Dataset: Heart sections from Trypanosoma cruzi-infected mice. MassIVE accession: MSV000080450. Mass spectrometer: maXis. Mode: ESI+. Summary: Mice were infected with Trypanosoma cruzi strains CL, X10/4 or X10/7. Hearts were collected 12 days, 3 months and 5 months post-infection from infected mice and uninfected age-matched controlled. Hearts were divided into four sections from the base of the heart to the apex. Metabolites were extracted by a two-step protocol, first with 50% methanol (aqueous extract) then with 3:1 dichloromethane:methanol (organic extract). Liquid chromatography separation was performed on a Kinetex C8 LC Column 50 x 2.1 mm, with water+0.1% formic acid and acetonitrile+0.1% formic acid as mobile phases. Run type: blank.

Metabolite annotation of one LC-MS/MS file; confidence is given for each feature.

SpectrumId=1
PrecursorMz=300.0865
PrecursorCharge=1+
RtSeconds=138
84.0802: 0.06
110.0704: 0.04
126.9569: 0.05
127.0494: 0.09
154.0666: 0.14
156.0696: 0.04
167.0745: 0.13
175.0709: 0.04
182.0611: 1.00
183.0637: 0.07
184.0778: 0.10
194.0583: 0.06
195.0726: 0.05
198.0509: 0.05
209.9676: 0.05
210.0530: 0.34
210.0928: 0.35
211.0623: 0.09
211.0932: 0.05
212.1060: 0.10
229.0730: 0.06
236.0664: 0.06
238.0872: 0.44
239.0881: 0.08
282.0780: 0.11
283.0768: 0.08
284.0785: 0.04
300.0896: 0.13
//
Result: Likely formula C16H13NO5 ([M+H]+, ion C16H14NO5+).
Peaks:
  154.0666 C11H8N+
  182.0611 C12H8NO+
  184.0778 C12H10NO+
  210.0928 C14H12NO+ (loss of C2H2O4)
  212.1060 C14H14NO+ (loss of C2O4)
  238.0872 C15H12NO2+ (loss of CH2O3)
  282.0780 C16H12NO4+ (loss of H2O)
  300.0896 C16H14NO5+ (precursor)

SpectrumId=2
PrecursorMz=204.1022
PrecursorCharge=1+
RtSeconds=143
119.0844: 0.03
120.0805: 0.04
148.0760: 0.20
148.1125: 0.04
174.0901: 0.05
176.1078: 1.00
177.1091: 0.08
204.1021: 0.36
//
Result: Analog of 4-Phenyl-3-buten-2-one (CC(=O)C=Cc1ccccc1); mass difference +57.0215, +C2H3NO. Likely C12H13NO2, observed as [M+H]+. The scaffold is a hypothesis.
Peaks:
  119.0844 C9H11+ (loss of C3H3NO2)
  148.0760 C9H10NO+ (loss of C3H4O)
  174.0901 C11H12NO+ (loss of CH2O)
  176.1078 C11H14NO+ (loss of CO)
  204.1021 C12H14NO2+ (precursor)

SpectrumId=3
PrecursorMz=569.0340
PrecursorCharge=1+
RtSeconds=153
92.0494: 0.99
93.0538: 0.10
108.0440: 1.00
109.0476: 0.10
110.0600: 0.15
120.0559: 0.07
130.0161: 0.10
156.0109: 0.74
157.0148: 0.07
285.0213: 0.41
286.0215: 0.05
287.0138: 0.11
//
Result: Composition C20H19Cl2N8O4S2+; not identified further.
Chance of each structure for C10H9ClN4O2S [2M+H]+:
  Sulfachloropyridazine, Nc1ccc(S(=O)(=O)Nc2ccc(Cl)nn2)cc1 (0.30)
  Sulfaclozine, Nc1ccc(S(=O)(=O)Nc2cncc(Cl)n2)cc1 (0.12)
  something else (0.58)
Peaks:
  92.0494 C6H6N+
  108.0440 C6H6NO+
  110.0600 C6H8NO+
  120.0559 C6H6N3+

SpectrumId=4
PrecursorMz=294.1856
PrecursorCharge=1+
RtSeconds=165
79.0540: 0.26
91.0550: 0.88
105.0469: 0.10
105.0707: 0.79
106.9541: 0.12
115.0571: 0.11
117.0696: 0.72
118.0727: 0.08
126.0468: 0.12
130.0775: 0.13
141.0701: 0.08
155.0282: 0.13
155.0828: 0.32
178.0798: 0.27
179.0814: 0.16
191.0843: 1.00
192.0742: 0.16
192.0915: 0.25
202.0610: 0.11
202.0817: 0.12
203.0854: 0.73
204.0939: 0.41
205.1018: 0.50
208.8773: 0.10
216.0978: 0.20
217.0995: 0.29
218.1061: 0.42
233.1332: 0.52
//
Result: Composition C20H24NO+; not identified further. Class: Dibenzocycloheptenes.
Peaks:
  79.0540 C6H7+
  91.0550 C7H7+
  105.0707 C8H9+
  117.0696 C9H9+
  141.0701 C11H9+
  191.0843 C15H11+
  205.1018 C16H13+ (loss of C4H11NO)
  217.0995 C17H13+ (loss of C3H11NO)
  233.1332 C18H17+ (loss of C2H7NO)

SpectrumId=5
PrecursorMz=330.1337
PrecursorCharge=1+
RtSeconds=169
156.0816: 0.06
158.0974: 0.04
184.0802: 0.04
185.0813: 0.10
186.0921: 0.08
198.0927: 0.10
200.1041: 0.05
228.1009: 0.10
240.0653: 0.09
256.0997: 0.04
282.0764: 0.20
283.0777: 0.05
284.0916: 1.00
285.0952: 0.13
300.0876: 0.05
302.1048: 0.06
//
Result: Likely formula C18H19NO5 ([M+H]+, ion C18H20NO5+).
Peaks:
  156.0816 C11H10N+
  158.0974 C11H12N+
  185.0813 C9H13O4+
  186.0921 C12H12NO+
  198.0927 C13H12NO+
  228.1009 C14H14NO2+
  240.0653 C14H10NO3+ (loss of C4H10O2)
  282.0764 C16H12NO4+ (loss of C2H8O)
  284.0916 C16H14NO4+ (loss of C2H6O)
  300.0876 C16H14NO5+ (loss of C2H6)
  302.1048 C16H16NO5+ (loss of C2H4)

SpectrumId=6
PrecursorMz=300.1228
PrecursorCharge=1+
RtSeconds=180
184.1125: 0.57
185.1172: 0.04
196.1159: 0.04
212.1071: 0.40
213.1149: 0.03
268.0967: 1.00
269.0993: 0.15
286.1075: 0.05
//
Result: Likely formula C17H17NO4 ([M+H]+, ion C17H18NO4+).
Chance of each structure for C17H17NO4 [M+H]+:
  COC(=O)c1cc2cc3c4c(c2oc1=O)CCCN4CCC3 (in silico) (0.20)
  something else (0.80)
Peaks:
  184.1125 C13H14N+
  212.1071 C14H14NO+ (loss of C3H4O3)
  268.0967 C16H14NO3+ (loss of CH4O)
  286.1075 C16H16NO4+ (loss of CH2)

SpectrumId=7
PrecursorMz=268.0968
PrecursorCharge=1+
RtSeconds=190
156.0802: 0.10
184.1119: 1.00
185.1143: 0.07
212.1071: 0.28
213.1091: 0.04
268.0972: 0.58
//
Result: Composition C16H14NO3+; not identified further.
Peaks:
  156.0802 C11H10N+
  184.1119 C13H14N+ (loss of C3O3)
  212.1071 C14H14NO+ (loss of C2O2)
  268.0972 C16H14NO3+ (precursor)

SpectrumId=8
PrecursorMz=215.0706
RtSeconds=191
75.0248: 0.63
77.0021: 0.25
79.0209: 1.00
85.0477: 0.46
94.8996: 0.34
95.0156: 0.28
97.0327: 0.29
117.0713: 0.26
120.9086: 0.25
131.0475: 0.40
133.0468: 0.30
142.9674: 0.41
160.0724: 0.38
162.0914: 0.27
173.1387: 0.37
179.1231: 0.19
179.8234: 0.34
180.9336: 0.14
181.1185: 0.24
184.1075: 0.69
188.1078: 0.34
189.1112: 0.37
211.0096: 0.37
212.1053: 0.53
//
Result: No confident match or formula.

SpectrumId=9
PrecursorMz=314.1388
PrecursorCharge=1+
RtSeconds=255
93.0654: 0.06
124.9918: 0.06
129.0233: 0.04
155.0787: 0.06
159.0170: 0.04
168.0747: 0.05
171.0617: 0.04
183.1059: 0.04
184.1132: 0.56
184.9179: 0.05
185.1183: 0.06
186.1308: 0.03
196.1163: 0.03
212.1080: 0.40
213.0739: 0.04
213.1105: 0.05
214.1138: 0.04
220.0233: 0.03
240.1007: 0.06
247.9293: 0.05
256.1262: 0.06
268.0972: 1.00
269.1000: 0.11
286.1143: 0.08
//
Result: [M+H]+ of C18H19NO4: Coumarin 314, CCOC(=O)c1cc2cc3c4c(c2oc1=O)CCCN4CCC3, or an isomer much like it. Class: Coumarins and derivatives.
Chance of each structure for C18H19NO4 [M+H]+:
  Coumarin 314, CCOC(=O)c1cc2cc3c4c(c2oc1=O)CCCN4CCC3 (0.46)
  something else (0.54)
Peaks:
  184.1132 C13H14N+
  212.1080 C14H14NO+
  240.1007 C15H14NO2+ (loss of C3H6O2)
  268.0972 C16H14NO3+ (loss of C2H6O)
